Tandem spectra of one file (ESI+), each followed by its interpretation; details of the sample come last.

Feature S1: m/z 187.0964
67.0543	4	C5H7+
79.0542	9	C6H7+
81.0698	26	C6H9+
85.0283	6	C4H5O2+
88.0214	5
95.0854	30	C7H11+
99.0440	5	C5H7O2+
99.0804	6	C6H11O+
105.0698	10	C8H9+
109.0648	8	C7H9O+
123.0803	100	C8H11O+
124.0837	5
126.0630	4
127.0389	10	C6H7O3+
127.0751	12	C7H11O2+
141.0908	29	C8H13O2+
146.0600	4
151.0752	38	C9H11O2+
154.0577	15
155.0337	19
164.9840	5
169.0857	27	C9H13O3+
187.0974	12	C9H15O4+ (precursor)
Interpretation: Ion formula C9H15O4+; adduct and structure open. RT = 1.4 min

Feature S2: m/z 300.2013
89.0596	100	C4H9O2+ (*CCOCCO)
133.0858	58	C6H13O3+ (*CCOCCOCCO)
177.1119	18
283.1747	58	C12H27O7+
284.1781	4
Interpretation: [M+NH4]+ of C12H26O7: Hexaethylene glycol, OCCOCCOCCOCCOCCOCCO. Likely class: Organooxygen compounds. RT = 1.4 min.
Structure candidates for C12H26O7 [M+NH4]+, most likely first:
Hexaethylene glycol, OCCOCCOCCOCCOCCOCCO 94%
not listed 6%

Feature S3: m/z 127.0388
53.0389	3	C4H5+
55.0181	2	C3H3O+
55.0545	2	C4H7+
57.0337	3	C3H5O+
67.0542	2
69.0335	2	C4H5O+
69.0699	1
71.0491	5	C4H7O+
79.0541	2
80.0494	1
81.0334	12	C5H5O+
81.0698	22
82.0651	6
83.0490	5	C5H7O+
83.0854	1
85.0283	7	C4H5O2+
85.0647	6
99.0440	3	C5H7O2+
99.0803	7
100.0756	3
109.0283	33	C6H5O2+
109.0647	6
109.1010	3
110.0316	1
127.0389	100	C6H7O3+ (precursor)
Interpretation: Ion formula C6H7O3+; adduct and structure open. RT = 1.4 min

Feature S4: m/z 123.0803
56.9650	30
67.0543	19	C5H7+
70.0125	11
79.0178	100	C5H3O+
79.0541	10	C6H7+
80.0494	10
81.0698	22	C6H9+
88.0230	69
93.0699	5	C7H9+
95.0490	95	C6H7O+
95.0854	27	C7H11+
96.0443	12
123.0802	67	C8H11O+ (precursor)
Interpretation: Likely formula C8H10O ([M+H]+, ion C8H11O+). RT = 1.5 min

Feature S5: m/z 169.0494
81.0334	5	C5H5O+
81.0698	10	C6H9+
95.0854	13
99.0439	5	C5H7O2+
105.0698	6
109.0283	37	C6H5O2+
109.0647	24
111.0439	13	C6H7O2+
123.0803	28
126.0309	16	C6H6O3+•
127.0752	19
128.9505	5
133.0647	4
141.0544	100	C7H9O3+
141.0907	16
142.0578	4
146.9612	6
151.0751	22
154.0259	6
169.0493	84	C8H9O4+ (precursor)
Interpretation: Likely formula C8H8O4 ([M+H]+, ion C8H9O4+). RT = 1.5 min.
Structure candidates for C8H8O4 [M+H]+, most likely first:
2,6-Dimethoxyquinone, COC1=CC(=O)C=C(OC)C1=O 18%
2,5-Dimethoxy-1,4-benzoquinone, COC1=CC(=O)C(OC)=CC1=O 14%
4,5-dimethoxycyclohexa-3,5-diene-1,2-dione, COC1=CC(=O)C(=O)C=C1OC 5%
3,5-dimethoxycyclohexa-3,5-diene-1,2-dione, COC1=CC(=O)C(=O)C(OC)=C1 4%
not listed 59%

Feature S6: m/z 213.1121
81.0698	14	C6H9+
88.0756	22
91.0541	100	C7H7+
93.0698	22	C7H9+
95.0490	17	C6H7O+
95.0854	20	C7H11+
99.0440	17	C5H7O2+
107.0490	40	C7H7O+
107.0855	27	C8H11+
109.0647	17	C7H9O+
120.0574	18	C8H8O+•
121.0282	32
125.0596	15	C7H9O2+
131.9295	14
135.0803	40	C9H11O+
140.0468	16	C7H8O3+•
149.0959	27	C10H13O+
149.9402	54
153.0908	53	C9H13O2+
154.1224	21
155.0701	41	C8H11O3+
163.0386	25
163.0752	27	C10H11O2+
167.0700	94	C9H11O3+
167.1061	19	C10H15O2+
177.0908	28	C11H13O2+
195.1010	56	C11H15O3+
213.1083	48
Interpretation: Ion formula C11H17O4+; adduct and structure open. RT = 1.5 min

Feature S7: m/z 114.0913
55.0181	2	C3H3O+
55.0544	1	C4H7+
57.0337	1	C3H5O+
59.0493	1	C3H7O+
67.0542	2	C5H7+
68.0495	6	C4H6N+
69.0335	7	C4H5O+
69.0699	19	C5H9+
70.0651	4	C4H8N+
71.0491	1	C4H7O+
72.0808	1	C4H10N+
72.9370	5
73.0647	3	C4H9O+
79.0541	5	C6H7+
85.0647	1	C5H9O+
86.0599	2	C4H8NO+
87.0439	3
90.9476	3
95.0491	1
96.0443	1
96.0806	4	C6H10N+
97.0283	1
97.0647	3	C6H9O+
108.9582	1
114.0912	100	C6H12NO+ (precursor)
Interpretation: Ion formula C6H12NO+; adduct and structure open. RT = 1.5 min

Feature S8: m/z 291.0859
123.0438	50	C7H7O2+
139.0388	100	C7H7O3+
140.0421	4
147.0438	16	C9H7O2+
161.0594	4	C10H9O2+
165.0544	18	C9H9O3+
207.0649	10	C11H11O4+
291.0863	9	C15H15O6+ (precursor)
Interpretation: Neutral formula C15H14O6 ([M+H]+); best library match epicatechin, SMILES Oc1cc(O)c2c(c1)OC(c1ccc(O)c(O)c1)C(O)C2. Could also be 3`,4,4`,5,7-Pentahydroxyflavan (Oc1cc(O)c2c(c1)OC(c1ccc(O)c(O)c1)CC2O). (Phenylpropanoids and polyketides > Flavonoids). RT = 1.5 min

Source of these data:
Source given for the study: built environment
Instrument: Q Exactive
Sample: surface location: building_door_handle; setting: teaching building; extract: 50% ethanol; method: C18 positive ESI Q Exactive Plus; material: metal surface swab
Title: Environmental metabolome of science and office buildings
